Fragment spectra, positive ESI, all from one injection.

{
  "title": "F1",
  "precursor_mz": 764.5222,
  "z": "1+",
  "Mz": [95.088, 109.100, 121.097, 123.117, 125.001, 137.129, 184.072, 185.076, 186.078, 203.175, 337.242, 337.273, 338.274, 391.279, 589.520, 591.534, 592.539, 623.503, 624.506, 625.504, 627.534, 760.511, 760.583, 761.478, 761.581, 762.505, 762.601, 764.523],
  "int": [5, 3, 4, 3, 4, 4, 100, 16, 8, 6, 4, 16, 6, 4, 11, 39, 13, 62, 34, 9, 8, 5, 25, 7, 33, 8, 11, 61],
  "ann": ["", "", "", "", "", "", "C5H15NO4P+", "", "", "", "", "C21H37O3+", "", "", "", "", "", "C41H67O4+ (loss of C2H8NO4P)", "C37H71NO4P+ (loss of C6H4O4)", "", "C41H71O4+ (loss of C2H4NO4P)", "", "", "", "", "", "", "C43H75NO8P+ (precursor)"]
}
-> Ion formula C43H75NO8P+; adduct and structure open. (p = 0.99). Observed at 764 s.

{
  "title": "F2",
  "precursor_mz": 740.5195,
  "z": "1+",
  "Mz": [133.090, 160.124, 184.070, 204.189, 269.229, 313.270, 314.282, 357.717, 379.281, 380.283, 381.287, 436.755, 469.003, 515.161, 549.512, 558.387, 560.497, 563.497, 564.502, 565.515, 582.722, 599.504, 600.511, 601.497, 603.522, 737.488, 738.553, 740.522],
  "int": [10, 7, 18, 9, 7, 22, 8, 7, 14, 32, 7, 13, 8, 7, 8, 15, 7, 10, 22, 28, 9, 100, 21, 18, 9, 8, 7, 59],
  "ann": ["", "", "", "", "", "C19H37O3+", "C22H36N+", "", "C23H39O4+", "", "", "", "", "", "", "C30H57NO6P+ (loss of C11H18O2)", "", "C36H67O4+ (loss of C5H8NO4P)", "", "C36H69O4+ (loss of C5H6NO4P)", "", "C39H67O4+ (loss of C2H8NO4P)", "C35H71NO4P+ (loss of C6H4O4)", "", "", "", "", "C41H75NO8P+ (precursor)"]
}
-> Ion formula C41H75NO8P+; adduct and structure open. (p = 0.99). Observed at 627 s.

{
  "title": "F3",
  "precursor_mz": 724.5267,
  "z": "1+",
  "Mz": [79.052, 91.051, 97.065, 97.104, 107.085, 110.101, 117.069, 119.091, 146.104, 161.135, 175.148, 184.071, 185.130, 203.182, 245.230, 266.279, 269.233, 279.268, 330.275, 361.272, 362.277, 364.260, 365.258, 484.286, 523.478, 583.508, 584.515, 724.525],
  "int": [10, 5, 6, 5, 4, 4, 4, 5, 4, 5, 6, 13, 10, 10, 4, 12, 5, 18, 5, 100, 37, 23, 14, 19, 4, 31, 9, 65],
  "ann": ["", "", "C6H9O+", "", "", "", "C9H9+", "", "", "", "C13H19+", "C9H12O4+•", "C14H17+", "", "", "", "", "C19H35O+", "", "C23H37O3+", "", "", "", "", "", "C39H67O3+ (loss of C2H8NO4P)", "C35H71NO3P+ (loss of C6H4O4)", "C41H75NO7P+ (precursor)"]
}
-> Ion formula C41H75NO7P+; adduct and structure open. (p = 0.99). Observed at 705 s.

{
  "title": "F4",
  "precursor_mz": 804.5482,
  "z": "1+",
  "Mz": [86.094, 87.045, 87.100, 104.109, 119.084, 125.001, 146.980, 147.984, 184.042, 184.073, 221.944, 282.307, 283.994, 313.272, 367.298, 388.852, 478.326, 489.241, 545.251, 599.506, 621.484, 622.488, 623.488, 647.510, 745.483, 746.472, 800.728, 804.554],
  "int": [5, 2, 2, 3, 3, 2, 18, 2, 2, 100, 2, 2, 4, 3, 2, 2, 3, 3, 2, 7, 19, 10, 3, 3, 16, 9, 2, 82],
  "ann": ["", "", "", "", "", "", "", "", "", "C5H15NO4P+", "", "", "", "", "", "", "", "", "", "", "", "", "", "", "", "C42H69NO8P+ (loss of C4H10)", "", "C46H79NO8P+ (precursor)"]
}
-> [M+H]+ of PC 38:7, C46H78NO8P. (p = 0.91). Observed at 716 s.

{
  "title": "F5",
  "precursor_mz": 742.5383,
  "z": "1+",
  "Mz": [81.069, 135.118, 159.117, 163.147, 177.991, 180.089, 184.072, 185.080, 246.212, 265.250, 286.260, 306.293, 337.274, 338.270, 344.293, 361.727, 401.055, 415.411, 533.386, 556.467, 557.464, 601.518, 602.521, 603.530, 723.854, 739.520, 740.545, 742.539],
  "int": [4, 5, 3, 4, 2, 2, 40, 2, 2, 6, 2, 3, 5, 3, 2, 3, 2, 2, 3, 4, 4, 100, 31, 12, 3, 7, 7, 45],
  "ann": ["C6H9+", "", "", "", "", "", "C5H15NO4P+", "", "", "C18H33O+", "", "", "", "", "", "", "", "", "", "", "", "C39H69O4+ (loss of C2H8NO4P)", "", "C39H71O4+ (loss of C2H6NO4P)", "", "", "", "C41H77NO8P+ (precursor)"]
}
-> Ion formula C41H77NO8P+; adduct and structure open. Class: Glycerophospholipids. (p = 0.98). Observed at 699 s.

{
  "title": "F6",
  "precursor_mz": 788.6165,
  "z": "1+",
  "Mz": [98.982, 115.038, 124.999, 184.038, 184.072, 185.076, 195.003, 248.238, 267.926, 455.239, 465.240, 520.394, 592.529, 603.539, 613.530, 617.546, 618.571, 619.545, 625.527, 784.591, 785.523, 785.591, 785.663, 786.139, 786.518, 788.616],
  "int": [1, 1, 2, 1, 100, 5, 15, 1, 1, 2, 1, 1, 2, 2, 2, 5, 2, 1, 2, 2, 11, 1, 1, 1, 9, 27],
  "ann": ["", "", "", "", "C5H15NO4P+", "", "C5H8O6P+", "", "", "", "", "", "", "", "", "C40H73O4+ (loss of C4H14NO4P)", "", "", "", "", "", "", "", "", "", "C44H87NO8P+ (precursor)"]
}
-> Level 3: PC 36:1 | C44H86NO8P | [M+H]+. Only the total of carbons and double bonds is known. Observed at 709 s.

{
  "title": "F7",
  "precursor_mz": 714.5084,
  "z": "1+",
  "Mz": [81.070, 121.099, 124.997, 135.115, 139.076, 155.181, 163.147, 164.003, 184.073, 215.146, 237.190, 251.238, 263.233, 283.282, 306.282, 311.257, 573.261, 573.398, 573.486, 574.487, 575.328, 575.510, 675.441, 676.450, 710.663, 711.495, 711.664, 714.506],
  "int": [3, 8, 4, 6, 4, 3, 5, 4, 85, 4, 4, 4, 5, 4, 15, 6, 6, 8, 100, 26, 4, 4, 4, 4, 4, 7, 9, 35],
  "ann": ["", "", "", "C10H15+", "", "", "C12H19+", "", "C5H15NO4P+", "", "", "", "", "", "", "C19H35O3+", "", "", "C37H65O4+ (loss of C2H8NO4P)", "", "", "", "", "", "", "", "", "C39H73NO8P+ (precursor)"]
}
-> Ion formula C39H73NO8P+; adduct and structure open. (p = 0.97). Observed at 765 s.

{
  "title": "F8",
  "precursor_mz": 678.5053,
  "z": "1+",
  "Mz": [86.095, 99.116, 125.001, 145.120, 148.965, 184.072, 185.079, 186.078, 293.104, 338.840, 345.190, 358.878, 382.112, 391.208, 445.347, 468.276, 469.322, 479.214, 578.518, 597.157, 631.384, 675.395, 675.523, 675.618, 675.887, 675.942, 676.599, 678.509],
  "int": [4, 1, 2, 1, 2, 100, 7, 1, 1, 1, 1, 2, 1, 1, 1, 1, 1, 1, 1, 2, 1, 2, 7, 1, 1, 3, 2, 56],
  "ann": ["", "", "", "", "", "C5H15NO4P+", "", "", "", "", "", "", "", "", "", "", "", "", "", "", "", "", "", "", "", "", "", "C36H73NO8P+ (precursor)"]
}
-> Fragments are those of a phosphatidylcholine. Mass fits PC 28:0, C36H72NO8P, as [M+H]+. Sum composition; the individual chains are not resolved. Observed at 760 s.

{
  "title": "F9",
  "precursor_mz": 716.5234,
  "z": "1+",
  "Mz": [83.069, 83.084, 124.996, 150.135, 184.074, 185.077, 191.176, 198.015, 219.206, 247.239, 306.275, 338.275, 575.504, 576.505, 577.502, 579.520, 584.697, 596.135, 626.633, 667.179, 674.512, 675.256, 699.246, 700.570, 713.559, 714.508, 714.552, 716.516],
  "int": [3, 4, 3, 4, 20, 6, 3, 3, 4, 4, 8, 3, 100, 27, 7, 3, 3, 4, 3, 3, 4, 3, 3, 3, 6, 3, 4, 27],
  "ann": ["", "C6H11+", "", "", "C12H10NO+", "", "", "", "", "", "", "", "C37H67O4+ (loss of C2H8NO4P)", "", "", "", "", "", "", "", "C37H73NO7P+ (loss of C2H2O)", "", "", "", "", "", "", "C39H75NO8P+ (precursor)"]
}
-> Ion formula C39H75NO8P+; adduct and structure open. Class: Glycerophospholipids. (p = 1.00). Observed at 695 s.

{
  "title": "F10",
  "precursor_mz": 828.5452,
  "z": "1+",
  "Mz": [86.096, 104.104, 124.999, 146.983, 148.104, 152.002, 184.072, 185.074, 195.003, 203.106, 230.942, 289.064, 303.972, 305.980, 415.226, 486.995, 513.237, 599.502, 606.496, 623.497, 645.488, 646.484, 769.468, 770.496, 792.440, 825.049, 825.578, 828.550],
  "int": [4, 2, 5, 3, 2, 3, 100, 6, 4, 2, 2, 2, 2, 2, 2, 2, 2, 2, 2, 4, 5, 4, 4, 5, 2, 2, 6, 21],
  "ann": ["", "", "C2H6O4P+", "", "", "", "C5H15NO4P+", "", "", "", "", "", "", "", "", "", "", "", "", "", "", "", "", "", "", "", "", "C48H79NO8P+ (precursor)"]
}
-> Ion C48H79NO8P+, likely [M+H]+ of C48H78NO8P; structure open. Class: Glycerophospholipids. (p = 0.93). Observed at 695 s.

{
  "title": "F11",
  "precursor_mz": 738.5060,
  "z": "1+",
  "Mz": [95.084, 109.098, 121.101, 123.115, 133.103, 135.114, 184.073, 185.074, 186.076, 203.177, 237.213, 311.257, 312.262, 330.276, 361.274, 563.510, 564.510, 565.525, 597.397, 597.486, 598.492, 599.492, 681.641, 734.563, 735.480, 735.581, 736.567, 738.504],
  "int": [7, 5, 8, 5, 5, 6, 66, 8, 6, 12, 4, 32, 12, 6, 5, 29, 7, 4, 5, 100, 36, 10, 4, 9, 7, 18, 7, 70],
  "ann": ["C7H11+", "", "C9H13+", "", "", "", "C5H15NO4P+", "", "", "C15H23+", "", "C19H35O3+", "", "C22H36NO+", "", "", "", "", "", "C39H65O4+ (loss of C2H8NO4P)", "C35H69NO4P+ (loss of C6H4O4)", "", "", "", "", "", "", "C41H73NO8P+ (precursor)"]
}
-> Ion formula C41H73NO8P+; adduct and structure open. (p = 1.00). Observed at 753 s.

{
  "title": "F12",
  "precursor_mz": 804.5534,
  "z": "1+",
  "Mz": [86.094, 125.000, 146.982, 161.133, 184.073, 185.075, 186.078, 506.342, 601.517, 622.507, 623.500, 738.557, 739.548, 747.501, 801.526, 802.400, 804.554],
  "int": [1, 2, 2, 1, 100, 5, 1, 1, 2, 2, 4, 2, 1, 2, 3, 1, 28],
  "ann": ["", "", "", "", "C5H15NO4P+", "", "", "", "", "", "", "", "", "", "", "", "C46H79NO8P+ (precursor)"]
}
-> [M+H]+ of PC 38:7, C46H78NO8P. (p = 0.98). Observed at 756 s.

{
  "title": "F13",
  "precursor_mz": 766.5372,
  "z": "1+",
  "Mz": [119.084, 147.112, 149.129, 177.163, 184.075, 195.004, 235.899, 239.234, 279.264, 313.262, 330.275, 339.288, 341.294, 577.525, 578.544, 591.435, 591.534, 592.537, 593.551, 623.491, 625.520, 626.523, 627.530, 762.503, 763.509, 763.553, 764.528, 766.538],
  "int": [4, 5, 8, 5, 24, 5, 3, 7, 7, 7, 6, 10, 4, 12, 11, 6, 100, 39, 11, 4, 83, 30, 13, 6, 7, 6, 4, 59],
  "ann": ["C9H11+", "", "", "C13H21+", "C12H10NO+", "C5H8O6P+", "", "C16H31O+", "", "", "", "C21H39O3+", "", "", "", "C32H64O7P+ (loss of C11H13NO)", "C38H71O4+ (loss of C5H6NO4P)", "", "", "", "C41H69O4+ (loss of C2H8NO4P)", "", "C41H71O4+ (loss of C2H6NO4P)", "", "", "", "", "C43H77NO8P+ (precursor)"]
}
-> Ion formula C43H77NO8P+; adduct and structure open. Class: Glycerophospholipids. (p = 0.98). Observed at 658 s.

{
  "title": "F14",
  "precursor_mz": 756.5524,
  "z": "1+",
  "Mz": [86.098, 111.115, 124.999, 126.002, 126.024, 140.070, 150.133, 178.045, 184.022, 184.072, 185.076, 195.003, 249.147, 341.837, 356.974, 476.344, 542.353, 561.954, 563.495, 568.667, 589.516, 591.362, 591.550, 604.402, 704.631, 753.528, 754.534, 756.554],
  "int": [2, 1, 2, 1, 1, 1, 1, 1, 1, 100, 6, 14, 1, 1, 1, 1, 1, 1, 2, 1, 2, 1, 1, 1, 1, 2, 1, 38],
  "ann": ["", "", "", "", "", "", "", "", "", "C5H15NO4P+", "", "C5H8O6P+", "", "", "", "", "", "", "", "", "", "", "", "", "", "", "", "C42H79NO8P+ (precursor)"]
}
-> phosphatidylcholine; PC 34:3; C42H78NO8P; [M+H]+. Sum composition; the individual chains are not resolved. Observed at 622 s.

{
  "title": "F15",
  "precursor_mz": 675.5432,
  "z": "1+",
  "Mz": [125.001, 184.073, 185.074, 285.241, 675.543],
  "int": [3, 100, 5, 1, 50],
  "ann": ["", "C5H15NO4P+", "", "", "C37H76N2O6P+ (precursor)"]
}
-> Ion C37H76N2O6P+, likely [M+H]+ of C37H75N2O6P; structure open. (p = 0.98). Observed at 709 s.

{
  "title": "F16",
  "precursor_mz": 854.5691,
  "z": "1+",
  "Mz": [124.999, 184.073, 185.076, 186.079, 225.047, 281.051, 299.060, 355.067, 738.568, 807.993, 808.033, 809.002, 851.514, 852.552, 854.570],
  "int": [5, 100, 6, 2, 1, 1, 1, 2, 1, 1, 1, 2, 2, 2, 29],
  "ann": ["C2H6O4P+", "C5H15NO4P+", "", "", "", "", "", "", "", "", "", "", "", "", "C50H81NO8P+ (precursor)"]
}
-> [M+H]+ of PC 42:10, C50H80NO8P (rule-based lipid annotation). Observed at 757 s.

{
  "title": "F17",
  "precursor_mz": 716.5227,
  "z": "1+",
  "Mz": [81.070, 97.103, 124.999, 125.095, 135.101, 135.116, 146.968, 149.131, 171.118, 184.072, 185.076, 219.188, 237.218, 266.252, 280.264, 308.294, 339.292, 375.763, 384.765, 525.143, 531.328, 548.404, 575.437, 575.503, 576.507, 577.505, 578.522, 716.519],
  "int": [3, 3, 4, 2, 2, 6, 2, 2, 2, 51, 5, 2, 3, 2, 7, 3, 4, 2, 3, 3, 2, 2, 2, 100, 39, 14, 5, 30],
  "ann": ["", "", "C2H6O4P+", "", "", "C10H15+", "", "", "", "C5H15NO4P+", "", "", "", "", "C18H34NO+", "", "", "", "", "", "", "", "", "C37H67O4+ (loss of C2H8NO4P)", "", "", "", "C39H75NO8P+ (precursor)"]
}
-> Ion formula C39H75NO8P+; adduct and structure open. (p = 1.00). Observed at 667 s.

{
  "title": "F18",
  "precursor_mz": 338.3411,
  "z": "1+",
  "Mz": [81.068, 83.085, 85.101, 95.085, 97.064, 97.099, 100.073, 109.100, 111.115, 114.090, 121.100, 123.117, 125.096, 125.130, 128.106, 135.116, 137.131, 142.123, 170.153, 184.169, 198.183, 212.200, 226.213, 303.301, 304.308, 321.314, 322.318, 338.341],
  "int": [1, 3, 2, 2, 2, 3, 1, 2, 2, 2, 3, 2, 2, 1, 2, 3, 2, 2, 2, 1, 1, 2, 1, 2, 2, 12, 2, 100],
  "ann": ["C6H9+", "C6H11+", "C6H13+", "C7H11+", "C6H9O+", "", "", "C8H13+", "", "C6H12NO+", "C9H13+", "C9H15+", "C8H13O+", "", "C7H14NO+", "C10H15+", "C10H17+", "", "C10H20NO+ (loss of C12H24)", "C11H22NO+ (loss of C11H22)", "C12H24NO+ (loss of C10H20)", "C13H26NO+ (loss of C9H18)", "", "C22H39+ (loss of H2O + NH3)", "", "C22H41O+ (loss of NH3)", "", "C22H44NO+ (precursor)"]
}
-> Ion C22H44NO+, likely [M+H]+ of C22H43NO; structure open. (p = 0.97). Observed at 715 s.

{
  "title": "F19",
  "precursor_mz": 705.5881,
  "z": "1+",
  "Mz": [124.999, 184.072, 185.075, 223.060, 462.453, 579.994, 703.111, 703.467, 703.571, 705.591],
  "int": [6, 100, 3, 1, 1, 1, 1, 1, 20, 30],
  "ann": ["C2H6O4P+", "C5H15NO4P+", "", "", "", "", "", "", "", "C39H82N2O6P+ (precursor)"]
}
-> Fragments are those of a sphingomyelin. Mass fits SM 34:0;O2, C39H81N2O6P, as [M+H]+. Sum composition; the individual chains are not resolved. Observed at 685 s.

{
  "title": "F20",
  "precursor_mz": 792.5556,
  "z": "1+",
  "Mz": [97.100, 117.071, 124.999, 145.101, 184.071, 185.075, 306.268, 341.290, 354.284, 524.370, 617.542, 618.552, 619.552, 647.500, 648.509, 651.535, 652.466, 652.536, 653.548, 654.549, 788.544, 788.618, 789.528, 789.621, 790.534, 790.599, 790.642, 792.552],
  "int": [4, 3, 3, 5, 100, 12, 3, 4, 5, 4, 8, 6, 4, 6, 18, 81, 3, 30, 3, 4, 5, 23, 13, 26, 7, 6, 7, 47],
  "ann": ["", "", "", "C11H13+", "C5H15NO4P+", "", "", "", "", "", "", "", "", "", "C39H71NO4P+ (loss of C6H8O4)", "C43H71O4+ (loss of C2H8NO4P)", "", "", "", "", "", "", "", "", "", "", "", "C45H79NO8P+ (precursor)"]
}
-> Ion formula C45H79NO8P+; adduct and structure open. Class: Glycerophospholipids. (p = 0.92). Observed at 750 s.

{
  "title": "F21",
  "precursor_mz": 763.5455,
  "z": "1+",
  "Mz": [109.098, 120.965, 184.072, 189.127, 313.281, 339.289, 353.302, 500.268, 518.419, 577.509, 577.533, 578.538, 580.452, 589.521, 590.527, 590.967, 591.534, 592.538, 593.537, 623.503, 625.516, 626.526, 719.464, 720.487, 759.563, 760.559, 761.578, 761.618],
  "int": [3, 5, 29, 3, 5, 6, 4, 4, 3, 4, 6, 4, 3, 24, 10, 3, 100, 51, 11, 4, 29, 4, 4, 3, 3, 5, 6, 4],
  "ann": ["", "", "C9H12O4+•", "", "", "C21H39O3+", "", "", "", "", "", "", "", "", "", "", "C38H71O4+ (loss of C3H9O6P)", "", "", "", "C34H74O7P+ (loss of C7H6O3)", "", "", "", "", "", "", ""]
}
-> Ion C41H80O10P+, likely [M+H]+ of C41H79O10P; structure open. (p = 0.93). Observed at 654 s.

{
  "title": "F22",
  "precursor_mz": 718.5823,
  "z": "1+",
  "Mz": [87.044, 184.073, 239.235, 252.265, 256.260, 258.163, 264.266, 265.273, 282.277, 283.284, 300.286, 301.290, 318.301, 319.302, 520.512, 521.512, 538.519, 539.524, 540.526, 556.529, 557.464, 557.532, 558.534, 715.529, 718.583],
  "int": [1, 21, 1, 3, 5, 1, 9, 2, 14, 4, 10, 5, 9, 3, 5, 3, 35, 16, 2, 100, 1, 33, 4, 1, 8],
  "ann": ["", "C9H12O4+•", "", "", "C16H34NO+", "", "C18H34N+", "", "C18H36NO+", "", "C18H38NO2+", "", "C18H40NO3+", "", "", "", "C34H68NO3+ (loss of C6H12O6)", "", "", "C34H70NO4+ (loss of C6H10O5)", "", "", "", "", "C40H80NO9+ (precursor)"]
}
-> [M+H]+ of HexCer 34:0;O3, C40H79NO9. (p = 0.97). Observed at 746 s.

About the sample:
Sample origin: Mus musculus
Mass spectrometer: maXis
This injection: health: autism spectrum disorder model
Dataset: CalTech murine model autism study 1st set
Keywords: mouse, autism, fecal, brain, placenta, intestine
